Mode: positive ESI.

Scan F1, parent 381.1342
strong (>30%): 107.0493 [C7H7O+] 181.0497 [C9H9O4+] 287.0919 [C16H15O5+ (C6H6O lost)]
medium (5-30%): 139.0390 [C7H7O3+] 163.0390 [C9H7O3+] 275.0899
weak (<5%): 165.0194 169.0506 193.0494 [C10H9O4+] 203.8602
Interpretation: Likely formula C22H20O6 ([M+H]+, ion C22H21O6+). Class: Diarylheptanoids. (p = 0.99). Observed at 6.3 min.
Possible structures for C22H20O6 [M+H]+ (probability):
0.17 O=C(CCc1ccc(O)cc1)c1c(O)cc(O)c(Cc2ccccc2O)c1O (in silico)
0.04 CC(=O)c1c(O)c(Cc2ccccc2O)c(O)c(Cc2ccccc2O)c1O
0.79 none of these

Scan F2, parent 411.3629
strong (>30%): 149.0963 [C10H13O+]
medium (5-30%): 67.0543 [C5H7+] 69.0701 [C5H9+] 81.0699 [C6H9+] 95.0856 [C7H11+] 121.1013 [C9H13+]
weak (<5%): 93.0701 [C7H9+] 105.0702 [C8H9+] 109.1015 151.0755
Interpretation: The ion is C29H47O+. Class: Prenol lipids. (p = 0.92). Observed at 7.8 min.

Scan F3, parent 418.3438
strong (>30%): 137.0597 [C8H9O2+] 177.0909 [C11H13O2+] 400.3330 [C25H42N3O+ (H2O lost)]
medium (5-30%): 69.0699 [C5H9+] 81.0698 [C6H9+] 121.0649 [C8H9O+] 136.0519 [C8H8O2+•] 138.0675 [C8H10O2+•] 150.0677 418.3447 [C25H44N3O2+ (precursor)]
Interpretation: Formula C25H43N3O2 ([M+H]+), rings plus double bonds: 6. No structure assigned. Observed at 9.0 min.

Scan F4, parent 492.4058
strong (>30%): 69.0700 [C5H9+] 167.0703 [C9H11O3+] 429.3366 [C28H45O3+ (C2H9NO lost)]
medium (5-30%): 55.0546 [C4H7+] 57.0700 [C4H9+] 81.0699 [C6H9+] 83.0856 [C6H11+] 95.0856 [C7H11+] 97.1012 [C7H13+] 151.0752 [C9H11O2+]
Interpretation: Likely formula C30H50O4 ([M+NH4]+, ion C30H54NO4+). (p = 0.75). Observed at 9.0 min.

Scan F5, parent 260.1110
strong (>30%): 106.0653 [C7H8N+] 107.0493 [C7H7O+] 118.0653 [C8H8N+] 212.1072 [C14H14NO+ (CH4S lost)]
medium (5-30%): 91.0544 [C7H7+] 195.0811 [C14H11O+ (CH7NS lost)]
weak (<5%): 79.0544 187.0717 197.0839 218.0741
Interpretation: Likely formula C15H17NOS ([M+H]+, ion C15H18NOS+). (p = 0.99). Observed at 6.7 min.
Possible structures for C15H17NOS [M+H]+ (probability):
0.20 CSCc1ccccc1NCc1ccccc1O (in silico)
0.80 none of these

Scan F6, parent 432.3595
strong (>30%): 151.0753 [C9H11O2+] 414.3484 [C26H44N3O+ (H2O lost)]
medium (5-30%): 95.0854 [C7H11+] 122.0726 123.0804 [C8H11O+] 150.0675 [C9H10O2+•] 152.0832 191.1066 [C12H15O2+]
weak (<5%): 135.0803 164.0831
Interpretation: Best formula C26H45N3O2 as [M+H]+; not identified further. Observed at 9.1 min.

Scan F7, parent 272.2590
strong (>30%): 254.2481 [C16H32NO+ (H2O lost)]
medium (5-30%): 55.0546 [C4H7+] 56.0498 [C3H6N+] 57.0703 [C4H9+] 67.0544 [C5H7+] 69.0701 [C5H9+] 81.0700 [C6H9+] 83.0855 [C6H11+] 95.0857 [C7H11+] 224.2376
Interpretation: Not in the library, but it fragments like 2-hydroxypentadecanal oxime (CCCCCCCCCCCCCC(O)C=NO) offset by +14.0157 = +CH2. Ion C16H34NO2+, neutral C16H33NO2. The formula is firmer than the structure. Observed at 6.3 min.

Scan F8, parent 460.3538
strong (>30%): 165.0910 [C10H13O2+] 460.3540 [C27H46N3O3+ (precursor)]
medium (5-30%): 109.1010 [C8H13+] 119.0855 [C9H11+] 121.0646 [C8H9O+] 136.0883 [C9H12O+•] 137.0962 [C9H13O+] 164.0832 [C10H12O2+•] 205.1224 [C13H17O2+] 442.3432 [C27H44N3O2+ (H2O lost)]
Interpretation: Formula C27H45N3O3 ([M+H]+), rings plus double bonds: 7. No structure assigned. Observed at 9.1 min.

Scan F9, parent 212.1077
strong (>30%): 118.0654 [C8H8N+ (C6H6O lost)] 212.1073 [C14H14NO+ (precursor)]
medium (5-30%): 91.0543 [C7H7+] 106.0653 [C7H8N+] 107.0493 [C7H7O+] 178.8211 195.0808 [C14H11O+ (NH3 lost)]
weak (<5%): 78.0510 79.0982
Interpretation: The ion is C14H14NO+. (p = 1.00). Observed at 6.7 min.

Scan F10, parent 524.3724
strong (>30%): 165.0913 [C10H13O2+] 184.0736 [C5H15NO4P+]
medium (5-30%): 86.0966 [C5H12N+] 125.0000 [C2H6O4P+] 387.2899 [C25H39O3+] 443.3533
weak (<5%): 81.0699 [C6H9+] 95.0857 205.1225 425.3413 [C22H50O5P+ (C4H5NO2 lost)]
Interpretation: The ion is C26H55NO7P+. (p = 1.00). Observed at 8.2 min.

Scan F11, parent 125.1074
strong (>30%): 82.0651 [C5H8N+ (C2H5N lost)] 83.0603 [C4H7N2+ (C3H6 lost)] 125.1072 [C7H13N2+ (precursor)]
medium (5-30%): 59.0606 [C2H7N2+ (C5H6 lost)] 68.0496 [C4H6N+ (C3H7N lost)] 70.0651 [C4H8N+ (C3H5N lost)] 84.0637 84.0808 [C5H10N+ (C2H3N lost)] 97.0761 [C5H9N2+ (C2H4 lost)] 108.0809 [C7H10N+ (NH3 lost)]
Interpretation: The ion is C7H13N2+. (p = 0.98). Observed at 9.2 min.

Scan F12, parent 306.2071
strong (>30%): 154.0501 [C7H8NO3+] 306.2068 [C18H28NO3+ (precursor)]
medium (5-30%): 69.0701 [C5H9+] 123.0319 [C6H5NO2+•] 136.0399 [C7H6NO2+] 162.0556 [C9H8NO2+] 168.0656 [C8H10NO3+] 176.0709 [C10H10NO2+] 182.0825 196.0973 [C10H14NO3+]
Interpretation: Likely formula C18H27NO3 ([M+H]+, ion C18H28NO3+). (p = 0.96). Observed at 7.7 min.
Possible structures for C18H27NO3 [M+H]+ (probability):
0.09 C=CC1(C)CC(C)CC(C)C1c1c(OC)ccn(OC)c1=O
0.09 CCC1Oc2ccn(OC)c(=O)c2C2C(C)CC(C)CC12C (in silico)
0.04 C=CC1(C)CC(C)CC(C)C1c1c(OC)n(OC)ccc1=O
0.03 CCCC1Oc2ccn(O)c(=O)c2C2C(C)CC(C)CC12C (in silico)
0.75 none of these

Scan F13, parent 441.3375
strong (>30%): 95.0857 [C7H11+] 441.3360 [C29H45O3+ (precursor)]
medium (5-30%): 55.0546 [C4H7+] 81.0702 [C6H9+] 93.0700 [C7H9+] 107.0855 [C8H11+] 109.1012 [C8H13+] 121.1013 [C9H13+] 135.1169 [C10H15+] 423.3622
Interpretation: The ion is C29H45O3+. Class: Steroids and steroid derivatives. (p = 1.00). Observed at 8.6 min.

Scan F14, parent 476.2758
strong (>30%): 433.2323 [C19H39NaO7P+ (C2H5N lost)] 476.2762 [C21H44NNaO7P+ (precursor)]
medium (5-30%): 57.0701 [C4H9+] 106.0496 120.9663 137.1331 313.2744 [C19H37O3+] 326.2680 413.3037 415.2210 [C19H37NaO6P+ (C2H7NO lost)]
Interpretation: Tentative: LPE 16:0 (C21H44NO7P, [M+Na]+). The spectrum gives chain length, not branching or attachment site. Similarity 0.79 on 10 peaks. Observed at 7.7 min.

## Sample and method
Organism: Mus musculus
Acquired on: Q Exactive
Study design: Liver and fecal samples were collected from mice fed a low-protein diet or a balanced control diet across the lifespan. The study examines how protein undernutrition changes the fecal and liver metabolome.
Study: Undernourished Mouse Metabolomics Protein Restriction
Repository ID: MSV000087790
